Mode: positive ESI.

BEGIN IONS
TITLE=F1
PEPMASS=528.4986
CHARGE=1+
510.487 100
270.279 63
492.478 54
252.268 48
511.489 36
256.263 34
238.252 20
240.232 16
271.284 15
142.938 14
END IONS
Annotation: Likely formula C32H65NO4 ([M+H]+, ion C32H66NO4+). Class: Sphingolipids. It comes off at 573 s.
Peak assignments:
240.232: C15H30NO+
252.268: C17H34N+
256.263: C16H34NO+
270.279: C17H36NO+
492.478: C32H62NO2+ (loss of 2 H2O)
510.487: C32H64NO3+ (loss of H2O)

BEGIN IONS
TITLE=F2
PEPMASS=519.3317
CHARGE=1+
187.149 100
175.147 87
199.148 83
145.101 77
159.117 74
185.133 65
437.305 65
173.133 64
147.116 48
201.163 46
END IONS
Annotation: Likely formula C30H46O7 ([M+H]+, ion C30H47O7+). Class: Prenol lipids. It comes off at 278 s.
Peak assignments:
145.101: C11H13+
147.116: C11H15+
159.117: C12H15+
173.133: C13H17+
175.147: C13H19+
185.133: C14H17+
187.149: C14H19+
199.148: C15H19+
437.305: C29H41O3+ (loss of CH6O4)

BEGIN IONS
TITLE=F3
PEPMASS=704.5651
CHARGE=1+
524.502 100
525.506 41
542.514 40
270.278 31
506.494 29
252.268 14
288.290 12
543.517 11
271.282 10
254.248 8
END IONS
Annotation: Likely formula C39H77NO9 ([M+H]+, ion C39H78NO9+). Class: Sphingolipids. It comes off at 546 s.
Peak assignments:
254.248: C16H32NO+
288.290: C17H38NO2+
506.494: C33H64NO2+ (loss of C6H14O7)
524.502: C33H66NO3+ (loss of C6H12O6)
542.514: C33H68NO4+ (loss of C6H10O5)

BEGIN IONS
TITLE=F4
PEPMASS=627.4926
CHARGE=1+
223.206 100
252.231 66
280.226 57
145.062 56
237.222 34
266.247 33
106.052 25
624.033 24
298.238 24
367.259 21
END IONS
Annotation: Likely formula C35H66N2O7 ([M+H]+, ion C35H67N2O7+). Class: Carboxylic acids and derivatives. It comes off at 575 s.
Chance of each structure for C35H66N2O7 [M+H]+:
CCCCCCCCCCCCCCC(=O)OC(CCCCCCC)CCCCCCC(=O)NCC(=O)NC(CO)C(=O)O, p=0.13
CC(C)CCCCCCCCCCCC(=O)OC(CCCCCCCCCC(C)C)CC(=O)NCC(=O)NC(CO)C(=O)O (in silico), p=0.12
NAGlySer 14:0/16:0, CCCCCCCCCCCCCC(=O)OC(CCCCCCCC)CCCCCCC(=O)NCC(=O)NC(CO)C(=O)O, p=0.09
other, p=0.66
Peak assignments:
106.052: C6H6N2+•
145.062: C5H9N2O3+
223.206: C15H27O+
237.222: C16H29O+
266.247: C17H32NO+
280.226: C17H30NO2+
298.238: C17H32NO3+
367.259: C20H35N2O4+

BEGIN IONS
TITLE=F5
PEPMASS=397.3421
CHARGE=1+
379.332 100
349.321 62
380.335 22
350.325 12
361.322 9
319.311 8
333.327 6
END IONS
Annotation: Likely formula C23H44N2O3 ([M+H]+, ion C23H45N2O3+). It comes off at 385 s.
Peak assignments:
319.311: C21H39N2+ (loss of C2H6O3)
333.327: C22H41N2+ (loss of CH2O2 + H2O)
349.321: C22H41N2O+ (loss of CH4O2)
361.322: C23H41N2O+ (loss of 2 H2O)
379.332: C23H43N2O2+ (loss of H2O)

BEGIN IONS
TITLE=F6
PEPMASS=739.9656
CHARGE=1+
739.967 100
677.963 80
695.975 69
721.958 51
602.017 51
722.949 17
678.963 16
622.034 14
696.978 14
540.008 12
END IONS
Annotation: Ion C21H10F3KN9O14S+; neutral C21H10F3N9O14S, RDBE 20; structure open. It comes off at 749 s.
Peak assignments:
602.017: C20H10F3KN8O9+•
622.034: C20H10F2N9O13+ (loss of CFKOS)
695.975: C20H10F3KN9O12S+ (loss of CO2)
721.958: C21H8F3KN9O13S+ (loss of H2O)
739.967: C21H10F3KN9O14S+ precursor

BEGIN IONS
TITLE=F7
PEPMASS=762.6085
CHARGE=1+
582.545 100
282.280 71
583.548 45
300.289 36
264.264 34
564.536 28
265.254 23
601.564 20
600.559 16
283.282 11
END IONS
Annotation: Likely formula C42H83NO10 ([M+H]+, ion C42H84NO10+). Class: Sphingolipids. It comes off at 583 s.
Peak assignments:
265.254: C18H33O+
282.280: C18H36NO+
300.289: C18H38NO2+
564.536: C36H70NO3+ (loss of C6H14O7)
582.545: C36H72NO4+ (loss of C6H12O6)

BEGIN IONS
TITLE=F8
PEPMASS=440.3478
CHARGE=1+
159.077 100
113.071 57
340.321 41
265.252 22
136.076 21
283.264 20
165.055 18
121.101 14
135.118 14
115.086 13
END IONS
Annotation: Likely formula C24H45N3O4 ([M+H]+, ion C24H46N3O4+). Class: Carboxylic acids and derivatives. It comes off at 418 s.
Peak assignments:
113.071: C5H9N2O+
115.086: C5H11N2O+
121.101: C9H13+
135.118: C10H15+
136.076: C8H10NO+
159.077: C6H11N2O3+
165.055: C9H9O3+
283.264: C18H35O2+ (loss of C6H11N3O2)
340.321: C21H42NO2+ (loss of C3H4N2O2)

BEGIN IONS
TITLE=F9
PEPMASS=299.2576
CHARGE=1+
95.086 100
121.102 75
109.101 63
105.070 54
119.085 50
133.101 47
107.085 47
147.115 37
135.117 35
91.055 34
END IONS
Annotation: Composition C18H35O3+; not identified further. It comes off at 397 s.
Peak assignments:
95.086: C7H11+
105.070: C8H9+ (loss of C10H26O3)
107.085: C8H11+ (loss of C10H24O3)
109.101: C8H13+ (loss of C10H22O3)
119.085: C9H11+ (loss of C9H24O3)
121.102: C9H13+ (loss of C9H22O3)
133.101: C10H13+ (loss of C8H22O3)
135.117: C10H15+ (loss of C8H20O3)

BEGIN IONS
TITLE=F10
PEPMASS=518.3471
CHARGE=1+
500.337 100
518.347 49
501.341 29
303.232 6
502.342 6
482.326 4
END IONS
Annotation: Best ion formula, uncertain: C30H48NO6+. It comes off at 343 s.
Peak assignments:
303.232: C20H31O2+
482.326: C30H44NO4+ (loss of 2 H2O)
500.337: C30H46NO5+ (loss of H2O)
518.347: C30H48NO6+ precursor

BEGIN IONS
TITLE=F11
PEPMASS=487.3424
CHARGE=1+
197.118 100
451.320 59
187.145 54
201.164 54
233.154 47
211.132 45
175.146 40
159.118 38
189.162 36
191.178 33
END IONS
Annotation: Composition C30H47O5+; not identified further. It comes off at 373 s.
Peak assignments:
159.118: C12H15+
197.118: C11H17O3+
201.164: C15H21+
233.154: C15H21O2+
451.320: C30H43O3+ (loss of 2 H2O)

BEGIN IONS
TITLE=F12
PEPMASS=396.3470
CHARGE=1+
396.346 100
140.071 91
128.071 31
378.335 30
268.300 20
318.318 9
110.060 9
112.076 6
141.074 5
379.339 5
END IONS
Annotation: Composition C24H46NO3+; not identified further. It comes off at 537 s.
Peak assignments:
110.060: C6H8NO+
112.076: C6H10NO+
128.071: C6H10NO2+
140.071: C7H10NO2+
268.300: C18H38N+ (loss of C6H8O3)
396.346: C24H46NO3+ precursor

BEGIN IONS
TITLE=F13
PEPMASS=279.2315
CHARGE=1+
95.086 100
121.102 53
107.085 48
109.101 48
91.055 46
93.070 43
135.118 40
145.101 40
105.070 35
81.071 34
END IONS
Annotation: Composition C18H31O2+; not identified further. It comes off at 455 s.
Peak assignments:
81.071: C6H9+ (loss of C12H22O2)
91.055: C7H7+ (loss of C11H24O2)
93.070: C7H9+ (loss of C11H22O2)
95.086: C7H11+ (loss of C11H20O2)
105.070: C8H9+ (loss of C10H22O2)
107.085: C8H11+ (loss of C10H20O2)
109.101: C8H13+ (loss of C10H18O2)
121.102: C9H13+ (loss of C9H18O2)
135.118: C10H15+ (loss of C8H16O2)
145.101: C11H13+ (loss of C7H18O2)

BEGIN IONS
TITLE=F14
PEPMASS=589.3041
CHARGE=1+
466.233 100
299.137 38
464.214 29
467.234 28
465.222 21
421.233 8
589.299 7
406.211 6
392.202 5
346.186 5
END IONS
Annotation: Likely formula C33H40N4O6 ([M+H]+, ion C33H41N4O6+). Class: Tetrapyrroles and derivatives. It comes off at 278 s.
Chance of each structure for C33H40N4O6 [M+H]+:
CC=C1C(=CC2=NC(=Cc3[nH]c(CC4NC(=O)C(CC)=C4C)c(C)c3CCC(=O)O)C(CCC(=O)O)=C2C)NC(=O)C1C (in silico), p=0.12
other, p=0.88
Peak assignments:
299.137: C14H21NO6+•
392.202: C28H26NO+ (loss of C5H15N3O5)
406.211: C24H28N3O3+ (loss of C9H13NO3)
421.233: C22H33N2O6+ (loss of C11H8N2)
466.233: C26H32N3O5+ (loss of C7H9NO)
589.299: C33H41N4O6+ precursor

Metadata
Organism or sample type: Mus musculus
Mass spectrometer: impact
Study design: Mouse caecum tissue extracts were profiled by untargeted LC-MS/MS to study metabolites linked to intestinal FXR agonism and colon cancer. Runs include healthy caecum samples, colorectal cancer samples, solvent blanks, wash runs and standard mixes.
Sample: extract: methanol-water (1:1); health: healthy; material: caecum tissue; method: C18 RP-UHPLC, Bruker Maxis Impact, positive ESI
Data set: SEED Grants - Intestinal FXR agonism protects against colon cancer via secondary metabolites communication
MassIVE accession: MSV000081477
